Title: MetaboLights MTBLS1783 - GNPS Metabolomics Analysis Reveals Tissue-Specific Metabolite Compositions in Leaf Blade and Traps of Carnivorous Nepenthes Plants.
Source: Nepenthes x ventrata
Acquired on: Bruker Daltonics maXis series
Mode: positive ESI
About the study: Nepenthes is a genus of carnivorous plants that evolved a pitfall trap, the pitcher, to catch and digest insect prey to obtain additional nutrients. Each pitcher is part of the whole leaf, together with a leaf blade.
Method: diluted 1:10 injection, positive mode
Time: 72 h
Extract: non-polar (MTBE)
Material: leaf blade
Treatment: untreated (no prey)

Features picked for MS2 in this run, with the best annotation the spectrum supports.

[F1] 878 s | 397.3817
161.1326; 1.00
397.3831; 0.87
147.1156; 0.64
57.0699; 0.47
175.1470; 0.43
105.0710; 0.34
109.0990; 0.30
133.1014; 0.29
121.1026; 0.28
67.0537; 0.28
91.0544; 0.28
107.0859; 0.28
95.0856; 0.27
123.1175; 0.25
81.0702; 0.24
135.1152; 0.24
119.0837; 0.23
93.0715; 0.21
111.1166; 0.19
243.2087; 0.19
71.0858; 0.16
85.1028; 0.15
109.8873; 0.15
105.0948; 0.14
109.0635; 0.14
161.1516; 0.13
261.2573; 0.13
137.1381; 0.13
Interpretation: Composition C29H49+; not identified further. (p = 0.98).
Structure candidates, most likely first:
CC(C)CCCCC1CCC2C3CC=C4CC(C5CC5)CCC4(C)C3CCC12C as [M+H]+ 0.15
CC1CCC2(C)C(=CCC3C2CCC2(C)C(C(C)C=CC(C)C(C)C)CCC32)C1 as [M+H]+ 0.09
4,4-Dimethylcholesterol, CC(C)CCCC(C)C1CCC2C3CC=C4C(C)(C)C(O)CCC4(C)C3CCC12C as [M+H-H2O]+ 0.09
not listed 0.67
Assigned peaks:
57.0699 = C4H9+
67.0537 = C5H7+
71.0858 = C5H11+
81.0702 = C6H9+
91.0544 = C7H7+
95.0856 = C7H11+
107.0859 = C8H11+
111.1166 = C8H15+
133.1014 = C10H13+
147.1156 = C11H15+
161.1326 = C12H17+
175.1470 = C13H19+
243.2087 = C18H27+
261.2573 = C19H33+
397.3831 = C29H49+ (precursor)

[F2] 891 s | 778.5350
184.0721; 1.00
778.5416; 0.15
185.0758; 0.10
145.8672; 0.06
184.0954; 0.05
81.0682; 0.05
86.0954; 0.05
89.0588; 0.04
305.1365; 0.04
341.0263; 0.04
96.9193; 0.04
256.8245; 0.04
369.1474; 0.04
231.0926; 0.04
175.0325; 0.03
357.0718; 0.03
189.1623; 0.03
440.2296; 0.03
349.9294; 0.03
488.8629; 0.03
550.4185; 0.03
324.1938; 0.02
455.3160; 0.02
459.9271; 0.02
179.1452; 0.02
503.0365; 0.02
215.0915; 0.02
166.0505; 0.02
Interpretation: Lipid: PC 36:6 (C44H76NO8P, [M+H]+).
Assigned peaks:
86.0954 = C5H12N+
184.0721 = C5H15NO4P+
184.0954 = C9H14NO3+
778.5416 = C44H77NO8P+ (precursor)

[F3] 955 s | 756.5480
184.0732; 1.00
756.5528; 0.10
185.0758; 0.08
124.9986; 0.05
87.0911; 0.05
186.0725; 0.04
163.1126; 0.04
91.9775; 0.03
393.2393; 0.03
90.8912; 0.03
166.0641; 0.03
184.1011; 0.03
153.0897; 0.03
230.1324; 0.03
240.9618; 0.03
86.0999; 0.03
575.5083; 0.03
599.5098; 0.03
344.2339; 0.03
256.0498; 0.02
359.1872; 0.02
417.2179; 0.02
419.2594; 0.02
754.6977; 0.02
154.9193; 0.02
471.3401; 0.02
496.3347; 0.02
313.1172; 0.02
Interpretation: [M+H]+ of PC 34:3, C42H78NO8P (rule-based lipid annotation).
Assigned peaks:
124.9986 = C2H6O4P+
184.0732 = C5H15NO4P+
756.5528 = C42H79NO8P+ (precursor)

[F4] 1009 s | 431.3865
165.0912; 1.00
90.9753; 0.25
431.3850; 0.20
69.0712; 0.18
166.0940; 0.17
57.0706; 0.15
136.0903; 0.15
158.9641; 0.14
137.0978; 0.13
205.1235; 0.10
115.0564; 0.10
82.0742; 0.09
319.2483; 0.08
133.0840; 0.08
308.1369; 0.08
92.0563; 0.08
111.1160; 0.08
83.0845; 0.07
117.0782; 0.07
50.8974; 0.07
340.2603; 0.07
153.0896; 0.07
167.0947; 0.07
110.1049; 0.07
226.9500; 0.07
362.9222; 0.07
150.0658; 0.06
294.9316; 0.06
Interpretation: Composition C29H51O2+; not identified further. (p = 0.98).
Assigned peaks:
57.0706 = C4H9+
83.0845 = C6H11+
111.1160 = C8H15+
153.0896 = C9H13O2+
165.0912 = C10H13O2+
431.3850 = C29H51O2+ (precursor)

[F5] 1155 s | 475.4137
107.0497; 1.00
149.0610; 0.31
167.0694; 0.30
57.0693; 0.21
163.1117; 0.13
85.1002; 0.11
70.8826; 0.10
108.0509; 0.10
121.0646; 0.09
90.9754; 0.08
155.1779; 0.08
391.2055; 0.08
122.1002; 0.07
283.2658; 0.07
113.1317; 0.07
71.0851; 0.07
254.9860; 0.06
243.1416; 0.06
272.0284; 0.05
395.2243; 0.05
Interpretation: Likely formula C31H54O3 ([M+H]+, ion C31H55O3+). Likely class: Fatty Acyls. (p = 0.95).
Structure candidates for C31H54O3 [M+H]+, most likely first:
octadecyl 3-(3-tert-butyl-4-hydroxyphenyl)propanoate, CCCCCCCCCCCCCCCCCCOC(=O)CCc1ccc(O)c(C(C)(C)C)c1 0.62
tetradecyl 3-(3,5-ditert-butyl-4-hydroxyphenyl)propanoate, CCCCCCCCCCCCCCOC(=O)CCc1cc(C(C)(C)C)c(O)c(C(C)(C)C)c1 0.04
not listed 0.34
Assigned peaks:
57.0693 = C4H9+
71.0851 = C5H11+
85.1002 = C6H13+
107.0497 = C7H7O+
113.1317 = C8H17+
121.0646 = C8H9O+
163.1117 = C11H15O+
167.0694 = C9H11O3+
